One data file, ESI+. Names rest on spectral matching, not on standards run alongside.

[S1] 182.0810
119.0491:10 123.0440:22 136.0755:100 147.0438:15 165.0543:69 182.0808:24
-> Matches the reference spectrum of Tyrosine. Formula C9H11NO3, ion [M+H]+, structure c1cc(CC(N)C(=O)O)ccc1O. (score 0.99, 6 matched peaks). Retention time: 77 s.
Peak formulas, by exact mass: 119.0491 C8H7O+ (CH5NO2 lost); 123.0440 C7H7O2+ (C2H5NO lost); 136.0755 C8H10NO+ (CH2O2 lost); 147.0438 C9H7O2+ (H2O + NH3 lost); 165.0543 C9H9O3+ (NH3 lost); 182.0808 C9H12NO3+ (precursor)

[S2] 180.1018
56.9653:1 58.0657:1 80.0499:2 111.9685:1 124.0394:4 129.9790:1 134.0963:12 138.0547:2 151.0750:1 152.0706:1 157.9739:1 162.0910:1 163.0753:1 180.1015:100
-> C10H14NO2+; most likely C10H13NO2 as [M+H]+. No structure assigned. Confidence 0.92. Retention time: 81 s.
Peak formulas, by exact mass: 58.0657 C3H8N+ (C7H6O2 lost); 80.0499 C5H6N+ (C5H8O2 lost); 124.0394 C6H6NO2+ (C4H8 lost); 134.0963 C9H12N+ (CH2O2 lost); 138.0547 C7H8NO2+ (C3H6 lost); 151.0750 C9H11O2+ (CH3N lost); 152.0706 C8H10NO2+ (C2H4 lost); 162.0910 C10H12NO+ (H2O lost); 163.0753 C10H11O2+ (NH3 lost); 180.1015 C10H14NO2+ (precursor)
Possible structures for C10H13NO2 [M+H]+ (probability): N-Methylphenylalanine, CNC(Cc1ccccc1)C(=O)O 0.12; N-Methylnorsalsolinol, CN1CCc2cc(O)c(O)cc2C1 0.06; something else 0.82

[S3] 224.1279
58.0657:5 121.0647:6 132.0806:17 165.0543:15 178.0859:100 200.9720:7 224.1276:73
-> Composition C12H18NO3+; not identified further. Confidence 0.97. Retention time: 98 s.
Peak formulas, by exact mass: 58.0657 C3H8N+ (C9H10O3 lost); 121.0647 C8H9O+ (C4H9NO2 lost); 132.0806 C9H10N+ (C3H8O3 lost); 165.0543 C9H9O3+ (C3H9N lost); 178.0859 C10H12NO2+ (C2H6O lost); 224.1276 C12H18NO3+ (precursor)

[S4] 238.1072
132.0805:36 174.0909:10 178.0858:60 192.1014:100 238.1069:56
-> C12H16NO4+; most likely C12H15NO4 as [M+H]+. No structure assigned. Class: Carboxylic acids and derivatives. Confidence 1.00. Retention time: 103 s.
Peak formulas, by exact mass: 132.0805 C9H10N+ (C3H6O4 lost); 174.0909 C11H12NO+ (CH2O2 + H2O lost); 178.0858 C10H12NO2+ (C2H4O2 lost); 192.1014 C11H14NO2+ (CH2O2 lost); 238.1069 C12H16NO4+ (precursor)
Possible structures for C12H15NO4 [M+H]+ (probability): 2-(2-carboxyethylamino)-3-phenylpropanoic acid, O=C(O)CCNC(Cc1ccccc1)C(=O)O (in silico) 0.22; something else 0.78

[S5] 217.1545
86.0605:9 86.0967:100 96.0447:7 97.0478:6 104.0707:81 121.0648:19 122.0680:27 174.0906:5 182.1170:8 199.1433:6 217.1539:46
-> C10H21N2O3+; most likely C10H20N2O3 as [M+H]+. No structure assigned. Confidence 0.96. Retention time: 112 s.
Peak formulas, by exact mass: 86.0605 C4H8NO+ (C6H13NO2 lost); 86.0967 C5H12N+ (C5H9NO3 lost); 96.0447 C5H6NO+ (C5H15NO2 lost); 104.0707 C4H10NO2+ (C6H11NO lost); 121.0648 C8H9O+ (C2H12N2O2 lost); 182.1170 C10H16NO2+ (H2O + NH3 lost); 199.1433 C10H19N2O2+ (H2O lost); 217.1539 C10H21N2O3+ (precursor)

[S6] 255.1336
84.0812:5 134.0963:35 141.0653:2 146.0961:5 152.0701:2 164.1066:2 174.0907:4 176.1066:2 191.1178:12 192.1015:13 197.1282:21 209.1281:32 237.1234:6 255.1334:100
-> C12H19N2O4+; most likely C12H18N2O4 as [M+H]+. No structure assigned. Confidence 0.99. Retention time: 122 s.
Peak formulas, by exact mass: 84.0812 C5H10N+ (C7H9NO4 lost); 134.0963 C9H12N+ (C3H7NO4 lost); 141.0653 C6H9N2O2+ (C6H10O2 lost); 146.0961 C10H12N+ (C2H7NO4 lost); 152.0701 C8H10NO2+ (C4H9NO2 lost); 164.1066 C10H14NO+ (C2H5NO3 lost); 174.0907 C11H12NO+ (CH7NO3 lost); 176.1066 C11H14NO+ (CH5NO3 lost); 191.1178 C11H15N2O+ (CH2O2 + H2O lost); 192.1015 C11H14NO2+ (CH5NO2 lost); 197.1282 C10H17N2O2+ (C2H2O2 lost); 209.1281 C11H17N2O2+ (CH2O2 lost); 237.1234 C12H17N2O3+ (H2O lost); 255.1334 C12H19N2O4+ (precursor)
Possible structures for C12H18N2O4 [M+H]+ (probability): pyrraline, NC(CCCCn1c(C=O)ccc1CO)C(=O)O 0.09; NC(CCCCn1cccc1C(=O)CO)C(=O)O (in silico) 0.05; something else 0.86

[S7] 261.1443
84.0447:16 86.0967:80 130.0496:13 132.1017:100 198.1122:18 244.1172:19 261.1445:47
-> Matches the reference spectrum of gamma-Glutamylleucine. Formula C11H20N2O5, ion [M+H]+, structure O=C(CCC(N)C(=O)O)NC(CC(C)C)C(=O)O. Regioisomers cannot be ruled out by MS2. Retention time: 137 s.
Peak formulas, by exact mass: 84.0447 C4H6NO+ (C7H15NO4 lost); 86.0967 C5H12N+ (C6H9NO5 lost); 130.0496 C5H8NO3+ (C6H13NO2 lost); 132.1017 C6H14NO2+ (C5H7NO3 lost); 198.1122 C10H16NO3+ (CH5NO2 lost); 244.1172 C11H18NO5+ (NH3 lost); 261.1445 C11H21N2O5+ (precursor)

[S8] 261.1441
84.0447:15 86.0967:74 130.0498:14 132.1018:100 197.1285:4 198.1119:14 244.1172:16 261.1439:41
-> [M+H]+, C11H20N2O5, CC(C)CC(NC(=O)CCC(N)C(=O)O)C(=O)O, gamma-Glutamylleucine [level 2] Stereochemistry is not determined. Class: Organic acids and derivatives / Carboxylic acids and derivatives. Retention time: 156 s.
Peak formulas, by exact mass: 84.0447 C4H6NO+ (C7H15NO4 lost); 86.0967 C5H12N+ (C6H9NO5 lost); 130.0498 C5H8NO3+ (C6H13NO2 lost); 132.1018 C6H14NO2+ (C5H7NO3 lost); 198.1119 C10H16NO3+ (CH5NO2 lost); 244.1172 C11H18NO5+ (NH3 lost); 261.1439 C11H21N2O5+ (precursor)

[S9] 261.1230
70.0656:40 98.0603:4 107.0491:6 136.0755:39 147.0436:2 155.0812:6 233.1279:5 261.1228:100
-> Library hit: cyclo(tyrosyl-prolyl); C14H16N2O3; [M+H]+; O=C1C(Cc2ccc(O)cc2)N=C(O)C2CCCN12. Isomers are not excluded. Belongs to Carboxylic acids and derivatives. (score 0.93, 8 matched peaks). Retention time: 172 s.
Peak formulas, by exact mass: 70.0656 C4H8N+ pyrrolinium (proline/pyrrolidine immonium); 98.0603 C5H8NO+ (C9H9NO2 lost); 107.0491 C7H7O+ hydroxybenzyl; 136.0755 C8H10NO+ tyrosine immonium; 147.0436 C9H7O2+ (C5H10N2O lost); 155.0812 C7H11N2O2+ (*C1N=C(O)C2CCCN2C1=O); 233.1279 C13H17N2O2+ (CO lost); 261.1228 C14H17N2O3+ (precursor)

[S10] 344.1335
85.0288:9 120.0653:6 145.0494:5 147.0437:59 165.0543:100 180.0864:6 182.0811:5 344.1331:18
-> C15H22NO8+; most likely C15H18O8 as [M+NH4]+. No structure assigned. Confidence 0.98. Retention time: 186 s.
Peak formulas, by exact mass: 85.0288 C4H5O2+; 145.0494 C6H9O4+ (C9H13NO4 lost); 147.0437 C9H7O2+ (C6H15NO6 lost); 165.0543 C9H9O3+ (C6H13NO5 lost); 180.0864 C6H14NO5+ (C9H8O3 lost); 182.0811 C9H12NO3+ (C6H10O5 lost); 344.1331 C15H22NO8+ (precursor)
Possible structures for C15H18O8 [M+NH4]+ (probability): O=C(O)C=Cc1ccc(OC2OC(CO)C(O)C(O)C2O)cc1 0.30; Coumaroyl Hexoside, O=C(C=Cc1ccc(O)cc1)OC1OC(CO)C(O)C(O)C1O 0.08; O=C(O)C=Cc1ccccc1OC1OC(CO)C(O)C(O)C1O 0.05; something else 0.57

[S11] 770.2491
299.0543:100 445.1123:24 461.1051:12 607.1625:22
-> C34H44NO19+; most likely C34H40O19 as [M+NH4]+. No structure assigned. Confidence 0.99. Retention time: 187 s.
Peak formulas, by exact mass: 299.0543 C16H11O6+; 445.1123 C22H21O10+

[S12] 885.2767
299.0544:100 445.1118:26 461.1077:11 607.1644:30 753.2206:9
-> No annotation. Retention time: 206 s.

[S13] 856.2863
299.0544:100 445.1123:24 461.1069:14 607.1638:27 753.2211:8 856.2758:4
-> No annotation. Retention time: 219 s.

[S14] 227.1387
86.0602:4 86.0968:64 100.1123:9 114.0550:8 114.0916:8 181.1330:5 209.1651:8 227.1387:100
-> C11H19N2O3+; most likely C11H18N2O3 as [M+H]+. No structure assigned. Confidence 0.82. Retention time: 221 s.
Peak formulas, by exact mass: 86.0602 C4H8NO+ (C7H11NO2 lost); 86.0968 C5H12N+ (C6H7NO3 lost); 100.1123 C6H14N+ (C5H5NO3 lost); 114.0550 C5H8NO2+ (C6H11NO lost); 114.0916 C6H12NO+ (C5H7NO2 lost); 181.1330 C10H17N2O+ (CH2O2 lost); 227.1387 C11H19N2O3+ (precursor)
Possible structures for C11H18N2O3 [M+H]+ (probability): cyclo(L-Leu-L-4-Hyp), CC(C)CC1NC(=O)C2CC(O)CN2C1=O 0.15; CC(C)CC1NC(=O)C2C(O)CCN2C1=O 0.11; CCC(C)C1NC(=O)C2CC(O)CN2C1=O 0.06; CCC(C)C1NC(=O)C2C(O)CCN2C1=O 0.04; CC(C)CC1N=C(O)C2CCC(O)N2C1=O 0.03; something else 0.61

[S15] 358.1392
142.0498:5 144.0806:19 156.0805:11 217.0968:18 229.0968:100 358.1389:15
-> C18H20N3O5+; most likely C18H19N3O5 as [M+H]+. No structure assigned. Confidence 0.89. Retention time: 243 s.
Peak formulas, by exact mass: 142.0498 C6H8NO3+; 144.0806 C10H10N+; 156.0805 C11H10N+; 217.0968 C12H13N2O2+ (C6H7NO3 lost); 229.0968 C13H13N2O2+ (C5H7NO3 lost); 358.1389 C18H20N3O5+ (precursor)

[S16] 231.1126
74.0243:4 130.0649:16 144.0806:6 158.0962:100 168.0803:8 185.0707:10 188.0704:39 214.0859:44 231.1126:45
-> [M+H]+, C13H14N2O2, CC1NC(C(=O)O)Cc2c1[nH]c1ccccc21, Tetrahydroharman-3-carboxylic acid [level 2]. Belongs to Alkaloids and derivatives / Harmala alkaloids. Retention time: 274 s.
Peak formulas, by exact mass: 74.0243 C2H4NO2+ (C11H11N lost); 130.0649 C9H8N+ indolylmethyl (quinolinium); 144.0806 C10H10N+ (C3H5NO2 lost); 158.0962 C11H12N+ (C2H3NO2 lost); 168.0803 C12H10N+ (CH5NO2 lost); 188.0704 C11H10NO2+ (C2H5N lost); 214.0859 C13H12NO2+ (NH3 lost); 231.1126 C13H15N2O2+ (precursor)

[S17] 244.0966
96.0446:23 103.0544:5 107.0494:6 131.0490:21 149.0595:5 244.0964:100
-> Composition C14H14NO3+; not identified further. Class: Phenylpropanoic acids. Confidence 0.94. Retention time: 295 s.
Peak formulas, by exact mass: 96.0446 C5H6NO+ (C9H8O2 lost); 103.0544 C8H7+ (C6H7NO3 lost); 107.0494 C7H7O+ (C7H7NO2 lost); 131.0490 C9H7O+ (C5H7NO2 lost); 149.0595 C9H9O2+ (C5H5NO lost); 244.0964 C14H14NO3+ (precursor)
Possible structures for C14H14NO3 [M]+ (probability): 2-(3-hydroxypyridin-1-ium-1-yl)-3-phenylpropanoate, O=C(O)C(Cc1ccccc1)[n+]1cccc(O)c1 0.30; something else 0.70

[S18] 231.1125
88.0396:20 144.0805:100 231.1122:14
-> C13H15N2O2+; most likely C13H14N2O2 as [M+H]+. No structure assigned. Confidence 0.93. Retention time: 297 s.
Peak formulas, by exact mass: 88.0396 C3H6NO2+ (C10H9N lost); 144.0805 C10H10N+ (C3H5NO2 lost); 231.1122 C13H15N2O2+ (precursor)

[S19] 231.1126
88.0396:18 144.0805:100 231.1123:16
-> C13H15N2O2+; most likely C13H14N2O2 as [M+H]+. No structure assigned. Confidence 0.93. Retention time: 308 s.
Peak formulas, by exact mass: 88.0396 C3H6NO2+ (C10H9N lost); 144.0805 C10H10N+ (C3H5NO2 lost); 231.1123 C13H15N2O2+ (precursor)

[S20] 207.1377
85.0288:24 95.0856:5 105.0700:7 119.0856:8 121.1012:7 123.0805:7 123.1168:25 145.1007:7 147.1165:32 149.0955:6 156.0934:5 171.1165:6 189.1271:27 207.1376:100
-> Composition C13H19O2+; not identified further. Confidence 1.00. Retention time: 319 s.
Peak formulas, by exact mass: 85.0288 C4H5O2+ (C9H14 lost); 95.0856 C7H11+ (C6H8O2 lost); 105.0700 C8H9+ (C5H10O2 lost); 119.0856 C9H11+ (C4H8O2 lost); 121.1012 C9H13+ (C4H6O2 lost); 123.0805 C8H11O+ (C5H8O lost); 123.1168 C9H15+ (C4H4O2 lost); 145.1007 C11H13+ (C2H6O2 lost); 147.1165 C11H15+ (C2H4O2 lost); 149.0955 C10H13O+ (C3H6O lost); 156.0934 C12H12+•; 171.1165 C13H15+ (2 H2O lost); 189.1271 C13H17O+ (H2O lost); 207.1376 C13H19O2+ (precursor)

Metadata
Organism: Solanum asperum
Acquired on: Q Exactive Plus
Preparation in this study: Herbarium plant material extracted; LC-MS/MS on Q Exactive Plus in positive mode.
This injection: material: herbarium plant specimen; method: positive mode, Q Exactive Plus
Title: RFA Herbarium Solanum samples 2018
MassIVE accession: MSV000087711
